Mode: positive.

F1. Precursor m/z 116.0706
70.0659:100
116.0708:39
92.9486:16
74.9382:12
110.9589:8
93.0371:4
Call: [M+H]+ of C5H9NO2: Proline, O=C(O)C1CCCN1. Class: Carboxylic acids and derivatives. Observed at 282 s.
Possible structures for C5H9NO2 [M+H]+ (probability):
0.97 Proline, O=C(O)C1CCCN1
0.03 something else
Assigned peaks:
116.0708 precursor
70.0659 C4H8N+ pyrrolinium (proline/pyrrolidine immonium)

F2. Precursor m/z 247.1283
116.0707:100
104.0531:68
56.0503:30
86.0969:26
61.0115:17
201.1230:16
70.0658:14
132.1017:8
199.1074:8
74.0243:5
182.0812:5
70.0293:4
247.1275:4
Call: C10H19N2O5+; most likely C10H18N2O5 as [M+H]+. No structure assigned. Class: Carboxylic acids and derivatives. Observed at 287 s.
Possible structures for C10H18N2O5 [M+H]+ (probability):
0.16 aspartylleucine, CC(C)CC(NC(=O)C(N)CC(=O)O)C(=O)O
0.16 Asp-Ile, CCC(C)C(NC(=O)C(N)CC(=O)O)C(=O)O
0.68 something else
Assigned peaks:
247.1275 precursor
201.1230 C9H17N2O3+ (loss of CH2O2)
199.1074 C9H15N2O3+ (loss of CH4O2)
182.0812 C9H12NO3+ (loss of CH7NO2)
132.1017 C6H14NO2+ (loss of C4H5NO3)
116.0707 C5H10NO2+ (loss of C5H9NO3)
86.0969 C5H12N+ (loss of C5H7NO5)
74.0243 C2H4NO2+ (loss of C8H15NO3)
70.0658 C4H8N+ (loss of C6H11NO5)
70.0293 C3H4NO+ (loss of C7H15NO4)
56.0503 C3H6N+ (loss of C7H13NO5)

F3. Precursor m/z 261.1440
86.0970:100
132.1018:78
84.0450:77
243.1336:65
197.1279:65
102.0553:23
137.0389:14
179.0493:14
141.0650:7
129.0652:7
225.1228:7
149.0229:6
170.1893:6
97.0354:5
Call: C11H21N2O5+; most likely C11H20N2O5 as [M+H]+. No structure assigned. Observed at 291 s.
Possible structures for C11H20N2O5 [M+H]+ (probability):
0.43 glutamylisoleucine, CCC(C)C(NC(=O)C(N)CCC(=O)O)C(=O)O
0.03 Glu-Leu, CC(C)CC(NC(=O)C(N)CCC(=O)O)C(=O)O
0.03 gamma-Glu-Ile, CCC(C)C(NC(=O)CCC(N)C(=O)O)C(=O)O
0.51 something else
Assigned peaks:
243.1336 C11H19N2O4+ (loss of H2O)
225.1228 C11H17N2O3+ (loss of 2 H2O)
197.1279 C10H17N2O2+ (loss of CH2O2 + H2O)
132.1018 C6H14NO2+ (loss of C5H7NO3)
129.0652 C5H9N2O2+ (loss of C6H12O3)
102.0553 C4H8NO2+ (loss of C7H13NO3)
86.0970 C5H12N+ (loss of C6H9NO5)
84.0450 C4H6NO+ (loss of C7H15NO4)

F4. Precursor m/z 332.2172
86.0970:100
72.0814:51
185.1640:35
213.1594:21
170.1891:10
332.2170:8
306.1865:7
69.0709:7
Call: C15H30N3O5+; most likely C15H29N3O5 as [M+H]+. No structure assigned. Observed at 293 s.
Possible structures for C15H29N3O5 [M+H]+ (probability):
0.09 Leu-Val-Thr, CC(C)CC(N)C(=O)NC(C(=O)NC(C(=O)O)C(C)O)C(C)C
0.03 Ile-Val-Thr, CCC(C)C(N)C(=O)NC(C(=O)NC(C(=O)O)C(C)O)C(C)C
0.88 something else
Assigned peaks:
332.2170 precursor
213.1594 C11H21N2O2+ (loss of C4H9NO3)
86.0970 C5H12N+
72.0814 C4H10N+
69.0709 C5H9+

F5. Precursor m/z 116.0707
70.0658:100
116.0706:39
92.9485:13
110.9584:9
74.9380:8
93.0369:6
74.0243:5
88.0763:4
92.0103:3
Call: [M+H]+ of C5H9NO2: Proline, O=C(O)C1CCCN1. Observed at 298 s.
Possible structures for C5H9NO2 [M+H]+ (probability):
0.97 Proline, O=C(O)C1CCCN1
0.03 something else
Assigned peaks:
116.0706 precursor
74.0243 C2H4NO2+ (loss of C3H6)
70.0658 C4H8N+ pyrrolinium (proline/pyrrolidine immonium)

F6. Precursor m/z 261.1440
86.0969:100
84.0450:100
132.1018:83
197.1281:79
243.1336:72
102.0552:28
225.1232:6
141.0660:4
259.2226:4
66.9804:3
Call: C11H21N2O5+; most likely C11H20N2O5 as [M+H]+. No structure assigned. Class: Carboxylic acids and derivatives. Observed at 302 s.
Possible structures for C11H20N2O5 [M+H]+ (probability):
0.43 glutamylisoleucine, CCC(C)C(NC(=O)C(N)CCC(=O)O)C(=O)O
0.03 Glu-Leu, CC(C)CC(NC(=O)C(N)CCC(=O)O)C(=O)O
0.03 gamma-Glu-Ile, CCC(C)C(NC(=O)CCC(N)C(=O)O)C(=O)O
0.51 something else
Assigned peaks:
243.1336 C11H19N2O4+ (loss of H2O)
225.1232 C11H17N2O3+ (loss of 2 H2O)
197.1281 C10H17N2O2+ (loss of CH2O2 + H2O)
141.0660 C6H9N2O2+ (loss of C5H12O3)
132.1018 C6H14NO2+ (loss of C5H7NO3)
102.0552 C4H8NO2+ (loss of C7H13NO3)
86.0969 C5H12N+ (loss of C6H9NO5)
84.0450 C4H6NO+ (loss of C7H15NO4)

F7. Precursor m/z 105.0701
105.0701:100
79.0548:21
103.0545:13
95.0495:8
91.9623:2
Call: The ion is C8H9+. Observed at 327 s.
Assigned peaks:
105.0701 precursor
79.0548 C6H7+ (loss of C2H2)

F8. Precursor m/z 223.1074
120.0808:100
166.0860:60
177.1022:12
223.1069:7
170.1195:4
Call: Glycyl-phenylalanine, NCC(=O)NC(Cc1ccccc1)C(=O)O or a close isomer (C11H14N2O3, [M+H]+). Class: Carboxylic acids and derivatives. Observed at 335 s.
Possible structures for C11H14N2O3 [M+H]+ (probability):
0.93 Glycyl-phenylalanine, NCC(=O)NC(Cc1ccccc1)C(=O)O
0.07 something else
Assigned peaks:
223.1069 precursor
177.1022 C10H13N2O+ (loss of CH2O2)
166.0860 C9H12NO2+ (loss of C2H3NO)
120.0808 C8H10N+ (loss of C3H5NO3)

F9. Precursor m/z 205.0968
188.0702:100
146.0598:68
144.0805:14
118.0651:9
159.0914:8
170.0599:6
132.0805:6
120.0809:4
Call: Level 2: Tryptophan | C11H12N2O2 | [M+H]+ | NC(Cc1c[nH]c2ccccc12)C(=O)O Alternative with the same formula: O=C(O)CNCc1c[nH]c2ccccc12. (Organoheterocyclic compounds > Indoles and derivatives). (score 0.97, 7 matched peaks). Observed at 340 s.
Assigned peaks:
188.0702 C11H10NO2+ (loss of NH3)
170.0599 C11H8NO+ (loss of H2O + NH3)
159.0914 C10H11N2+ (loss of CH2O2)
146.0598 C9H8NO+ (loss of C2H5NO)
144.0805 C10H10N+ (loss of CH3NO2)
132.0805 C9H10N+ (loss of C2H3NO2)
118.0651 C8H8N+ (loss of C3H5NO2)

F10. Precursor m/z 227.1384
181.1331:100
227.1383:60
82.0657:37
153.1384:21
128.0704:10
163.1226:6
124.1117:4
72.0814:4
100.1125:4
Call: C11H19N2O3+; most likely C11H18N2O3 as [M+H]+. No structure assigned. Class: Carboxylic acids and derivatives. Observed at 347 s.
Possible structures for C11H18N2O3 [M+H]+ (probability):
0.17 CC(C)C(NC(=O)C1=NCCCC1)C(=O)O (in silico)
0.83 something else
Assigned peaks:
227.1383 precursor
181.1331 C10H17N2O+ (loss of CH2O2)
163.1226 C10H15N2+ (loss of CH2O2 + H2O)
153.1384 C9H17N2+ (loss of C2H2O3)
128.0704 C6H10NO2+ (loss of C5H9NO)
124.1117 C8H14N+ (loss of C3H5NO3)
82.0657 C5H8N+ (loss of C6H11NO3)
72.0814 C4H10N+ (loss of C7H9NO3)

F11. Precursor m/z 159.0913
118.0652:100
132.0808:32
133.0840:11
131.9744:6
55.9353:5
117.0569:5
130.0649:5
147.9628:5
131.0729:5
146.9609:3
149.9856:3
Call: The ion is C10H11N2+. Observed at 350 s.
Assigned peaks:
132.0808 C9H10N+ (loss of HCN)
130.0649 C9H8N+ (loss of CH3N)
118.0652 C8H8N+ (loss of C2H3N)

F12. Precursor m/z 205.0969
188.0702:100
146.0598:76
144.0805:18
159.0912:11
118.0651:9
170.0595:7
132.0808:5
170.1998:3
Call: Tryptophan, C11H12N2O2, [M+H]+, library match (level 2). SMILES NC(Cc1c[nH]c2ccccc12)C(=O)O Ambiguous: O=C(O)CNCc1c[nH]c2ccccc12 fits too. (Organoheterocyclic compounds / Indoles and derivatives). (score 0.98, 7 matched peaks). Observed at 362 s.
Assigned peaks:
188.0702 C11H10NO2+ (loss of NH3)
170.0595 C11H8NO+ (loss of H2O + NH3)
159.0912 C10H11N2+ (loss of CH2O2)
146.0598 C9H8NO+ (loss of C2H5NO)
144.0805 C10H10N+ (loss of CH3NO2)
132.0808 C9H10N+ (loss of C2H3NO2)
118.0651 C8H8N+ (loss of C3H5NO2)

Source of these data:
Acquired on: Q Exactive
Sample: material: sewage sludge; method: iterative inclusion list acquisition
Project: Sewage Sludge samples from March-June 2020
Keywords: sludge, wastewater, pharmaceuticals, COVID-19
